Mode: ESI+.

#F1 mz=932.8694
549.458	123
577.512	497	C36H67NO4+•
603.505	136
605.514	682
631.572	513	C41H75O4+
633.551	999	C40H73O5+
659.576	528
661.727	72	C46H93O+
687.651	68
915.740	394
Result: Composition C59H114NO6+; not identified further. tR 29.1 min.

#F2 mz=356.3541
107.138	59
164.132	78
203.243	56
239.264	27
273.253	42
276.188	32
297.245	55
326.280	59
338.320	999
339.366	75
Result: Composition C22H46NO2+; not identified further. tR 25.0 min.

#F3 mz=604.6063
236.239	24
252.270	131	C17H34N+
264.270	999	C18H34N+
282.281	216	C18H36NO+
340.359	23
Result: Composition C40H78NO2+; not identified further. Likely class: Sphingolipids. tR 24.7 min.

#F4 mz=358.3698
106.080	77
211.201	44
229.169	42
248.253	29
282.219	32
286.271	35
298.178	22
339.411	295
340.360	999	C22H46NO+ (H2O lost)
341.240	120
Result: Composition C22H48NO2+; not identified further. tR 29.7 min.

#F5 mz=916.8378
589.532	131
603.528	560	C38H69NO4+•
617.555	999	C40H73O4+
631.589	140	C38H79O6+
633.617	23
634.543	25
645.575	29
881.820	35
899.757	353
916.828	419	C58H110NO6+ precursor
Result: Composition C58H110NO6+; not identified further. Likely class: Glycerolipids. tR 28.5 min.

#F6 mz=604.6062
95.086	32
109.102	23
236.239	44	C16H30N+
252.270	128	C17H34N+
264.270	999	C18H34N+
282.281	226	C18H36NO+
340.359	25
586.596	24
Result: Composition C40H78NO2+; not identified further. Likely class: Sphingolipids. tR 23.8 min.

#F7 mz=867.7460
563.507	123	C36H67O4+
564.510	28
577.523	62	C37H69O4+
585.489	116
586.493	29
589.523	66	C38H69O4+
599.505	62	C37H68NaO4+
611.505	71	C38H68NaO4+
625.521	23	C39H70NaO4+
867.747	999	C54H100NaO6+ precursor
Result: Likely formula C54H100O6 ([M+Na]+, ion C54H100NaO6+). tR 28.0 min.

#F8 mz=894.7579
95.086	260	C7H11+
109.102	190	C8H13+
121.102	157	C9H13+
135.118	146	C10H15+
341.355	245
342.358	351
549.491	999	C35H65O4+
595.476	161	C39H63O4+
606.604	227
607.609	267	C43H77N+•
Result: Composition C57H100NO6+; not identified further. Likely class: Glycerolipids. tR 27.0 min.

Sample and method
Species: Homo sapiens
MS platform: LTQ Orbitrap Velos
This injection: time: 48 h; strain: HEK293T; treatment: empty vector control (PLVX); material: cells
Dataset: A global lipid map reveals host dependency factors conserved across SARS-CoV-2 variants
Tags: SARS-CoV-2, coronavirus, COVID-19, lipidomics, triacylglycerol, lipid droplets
